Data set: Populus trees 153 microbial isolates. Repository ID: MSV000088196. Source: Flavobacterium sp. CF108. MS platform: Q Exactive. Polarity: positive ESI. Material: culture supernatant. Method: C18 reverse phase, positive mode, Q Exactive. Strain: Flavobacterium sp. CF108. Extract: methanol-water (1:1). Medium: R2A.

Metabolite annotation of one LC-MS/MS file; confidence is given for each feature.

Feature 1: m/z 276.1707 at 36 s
strong (>30%): 259.144 [C15H19N2O2+ loss of NH3] 276.171 [C15H22N3O2+ precursor]
medium (5-30%): 129.102 [C6H13N2O+] 138.055 [C7H8NO2+] 175.087 [C10H11N2O+] 231.149 [C14H19N2O+ loss of CH3NO] 260.148
weak (<5%): 120.081 [C8H10N+] 136.076 184.061 203.082 [C11H11N2O2+ loss of C4H11N] 235.108
Interpretation: Ion C15H22N3O2+, likely [M+H]+ of C15H21N3O2; structure open. Class: Carboxylic acids and derivatives. Confidence 0.72.
Ranked candidates for C15H21N3O2 [M+H]+: 3-(4-aminobutyl)-6-benzylpiperazine-2,5-dione, NCCCCC1NC(=O)C(Cc2ccccc2)NC1=O (0.39); something else (0.61)

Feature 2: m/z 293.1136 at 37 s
strong (>30%): 136.076 [C8H10NO+] 247.108 [C13H15N2O3+ loss of CH2O2]
medium (5-30%): 107.049 [C7H7O+] 130.065 [C9H8N+] 153.066 [C7H9N2O2+] 201.102 [C12H13N2O+ loss of C2H4O4] 202.086 [C12H12NO2+ loss of C2H5NO3] 248.112 275.103 [C14H15N2O4+ loss of H2O] 293.114 [C14H17N2O5+ precursor]
weak (<5%): 137.079 183.113 276.107
Interpretation: Ion C14H17N2O5+, likely [M+H]+ of C14H16N2O5; structure open. Class: Carboxylic acids and derivatives. Confidence 0.99.
Ranked candidates for C14H16N2O5 [M+H]+: O=C(O)CCC1NC(=O)C(Cc2ccc(O)cc2)NC1=O (in silico) (0.17); something else (0.83)

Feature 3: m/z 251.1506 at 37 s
strong (>30%): 251.151 [C12H19N4O2+ precursor]
medium (5-30%): 110.071 [C5H8N3+] 137.046 [C5H5N4O+] 164.071 [C9H10NO2+ loss of C3H9N3] 166.061 [C7H8N3O2+ loss of C5H11N] 178.134 [C10H16N3+ loss of C2H3NO2] 223.156 [C11H19N4O+ loss of CO] 234.124 [C12H16N3O2+ loss of NH3]
weak (<5%): 118.065 [C8H8N+] 120.081 [C8H10N+] 136.076 [C8H10NO+] 138.066 [C6H8N3O+] 160.076 [C10H10NO+ loss of C2H9N3O] 180.066 199.144 206.081 206.129 [C11H16N3O+ loss of CH3NO] 234.076
Interpretation: Ion C12H19N4O2+, likely [M+H]+ of C12H18N4O2; structure open. Confidence 0.88.
Ranked candidates for C12H18N4O2 [M+H]+: Cyclo(histidyl-leucyl), CC(C)CC1NC(=O)C(Cc2cnc[nH]2)NC1=O (0.19); something else (0.81)

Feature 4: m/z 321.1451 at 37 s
strong (>30%): 112.076 [C6H10NO+] 321.145 [C16H21N2O5+ precursor]
medium (5-30%): 138.055 [C7H8NO2+] 173.129 [C8H17N2O2+] 184.061 [C8H10NO4+] 187.060 [C8H11O5+] 208.061 [C10H10NO4+] 224.092 [C11H14NO4+ loss of C5H7NO] 228.979 258.098 275.139 [C15H19N2O3+ loss of CH2O2]
weak (<5%): 113.079 168.066 174.132 186.076 [C8H12NO4+] 201.124 [C9H17N2O3+] 276.109 303.133
Interpretation: Ion C16H21N2O5+, likely [M+H]+ of C16H20N2O5; structure open. Confidence 0.95.

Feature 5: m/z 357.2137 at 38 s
strong (>30%): 129.102 [C6H13N2O+] 240.135 [C11H18N3O3+] 357.214 [C16H29N4O5+ precursor]
medium (5-30%): 130.086 [C6H12NO2+] 147.113 [C6H15N2O2+] 153.139 [C9H17N2+] 181.134 [C10H17N2O+] 182.045 [C8H8NO4+] 209.129 [C11H17N2O2+] 210.132 211.108 [C10H15N2O3+] 222.124 [C11H16N3O2+] 223.108 [C11H15N2O3+] 224.078 244.166 [C11H22N3O3+] 258.145 [C11H20N3O4+ loss of C5H9NO] 259.129 [C11H19N2O5+ loss of C5H10N2] 339.203 [C16H27N4O4+ loss of H2O]
Interpretation: Ion C16H29N4O5+, likely [M+H]+ of C16H28N4O5; structure open. Confidence 0.71.

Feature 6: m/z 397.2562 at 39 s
strong (>30%): 397.256 [C18H33N6O4+ precursor]
medium (5-30%): 175.119 [C6H15N4O2+] 195.149 [C11H19N2O+] 223.145 [C12H19N2O2+] 314.183 [C13H24N5O4+ loss of C5H9N] 380.230 [C18H30N5O4+ loss of NH3]
weak (<5%): 110.072 [C5H8N3+] 120.081 [C8H10N+] 129.102 [C6H13N2O+] 156.077 [C6H10N3O2+] 167.155 [C10H19N2+] 187.119 [C7H15N4O2+] 235.155 [C12H19N4O+] 239.114 [C10H15N4O3+] 268.079 297.108 315.186 379.246 [C18H31N6O3+ loss of H2O]
Interpretation: Ion C18H33N6O4+, likely [M+H]+ of C18H32N6O4; structure open. Confidence 0.71.

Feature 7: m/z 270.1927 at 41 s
strong (>30%): 211.144 [C11H19N2O2+ loss of CH5N3] 270.193 [C12H24N5O2+ precursor]
medium (5-30%): 253.166 [C12H21N4O2+ loss of NH3]
weak (<5%): 156.066 182.165 183.149 [C10H19N2O+ loss of C2H5N3O] 210.160 [C11H20N3O+ loss of CH4N2O] 212.148 224.056 228.171 228.979 246.990 254.170
Interpretation: Ion C12H24N5O2+, likely [M+H]+ of C12H23N5O2; structure open. Class: Carboxylic acids and derivatives. Confidence 0.99.
Ranked candidates for C12H23N5O2 [M+H]+: cyclo(L-Leu-Arg), CC(C)CC1NC(=O)C(CCCNC(=N)N)NC1=O (0.43); CCC(C)C1NC(=O)C(CCCNC(=N)N)NC1=O (in silico) (0.04); something else (0.53)

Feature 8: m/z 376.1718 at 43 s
strong (>30%): 148.061 [C5H10NO4+] 201.124 [C9H17N2O3+]
medium (5-30%): 129.066 [C5H9N2O2+] 129.102 [C6H13N2O+] 130.050 [C5H8NO3+] 183.113 [C9H15N2O2+] 202.127 229.119 [C10H17N2O4+] 341.171
weak (<5%): 101.071 102.055 [C4H8NO2+] 112.039 116.071 [C5H10NO2+] 155.118 184.097 211.108 228.134 243.134 [C11H19N2O4+]
Interpretation: Tentative composition C15H26N3O8+. May be an in-source fragment. Confidence 0.62.

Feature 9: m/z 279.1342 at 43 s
strong (>30%): 279.134 [C14H19N2O4+ precursor]
medium (5-30%): 120.081 [C8H10N+] 132.066 [C5H10NO3+] 136.076 [C8H10NO+] 182.081 [C9H12NO3+ loss of C5H7NO] 233.129 [C13H17N2O2+ loss of CH2O2] 261.124 [C14H17N2O3+ loss of H2O]
weak (<5%): 116.071 [C5H10NO2+] 129.102 [C6H13N2O+] 149.024 [C8H5O3+] 164.071 [C9H10NO2+] 165.055 [C9H9O3+] 208.097 [C11H14NO3+ loss of C3H5NO] 215.912 233.093 [C12H13N2O3+ loss of C2H6O] 233.922 237.121 261.087
Interpretation: Ion C14H19N2O4+, likely [M+H]+ of C14H18N2O4; structure open. Confidence 0.84.

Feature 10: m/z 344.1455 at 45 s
strong (>30%): 102.055 [C4H8NO2+] 148.061 [C5H10NO4+] 197.092 [C9H13N2O3+]
medium (5-30%): 127.087 [C6H11N2O+] 130.050 [C5H8NO3+] 155.082 [C7H11N2O2+] 169.134 [C9H17N2O+] 197.128 [C10H17N2O2+] 198.096 227.139 [C11H19N2O3+]
weak (<5%): 116.071 [C5H10NO2+] 129.102 183.113 185.129 [C9H17N2O2+] 199.108 211.108 215.139 344.143 [C14H22N3O7+ precursor]
Interpretation: Ion C14H22N3O7+, likely [M+H]+ of C14H21N3O7; structure open. Confidence 0.96.

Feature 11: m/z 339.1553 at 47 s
strong (>30%): 102.091 [C5H12NO+] 158.118 [C8H16NO2+] 295.166 [C15H23N2O4+ loss of CO2]
medium (5-30%): 130.086 [C6H12NO2+] 138.055 [C7H8NO2+] 182.045 [C8H8NO4+] 194.081 [C10H12NO3+] 283.129 [C13H19N2O5+ loss of C3H4O] 339.154 [C16H23N2O6+ precursor]
weak (<5%): 102.055 103.095 116.071 129.102 136.076 159.121 219.077 237.087 296.169
Interpretation: Composition C16H23N2O6+; not identified further. This ion alone may not settle the call. Confidence 0.94.

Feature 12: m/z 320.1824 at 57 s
strong (>30%): 173.129 [C8H17N2O2+]
medium (5-30%): 174.132 201.124 [C9H17N2O3+] 215.139 [C10H19N2O3+] 302.172 [C13H24N3O5+ loss of H2O]
weak (<5%): 120.066 [C4H10NO3+] 128.107 162.076 217.082
Interpretation: Ion C13H26N3O6+, likely [M+H]+ of C13H25N3O6; structure open. Confidence 1.00.
Ranked candidates for C13H25N3O6 [M+H]+: Ser-Leu-Thr, CC(C)CC(NC(=O)C(N)CO)C(=O)NC(C(=O)O)C(C)O (0.06); Ser-Ile-Thr, CCC(C)C(NC(=O)C(N)CO)C(=O)NC(C(=O)O)C(C)O (0.04); something else (0.90)
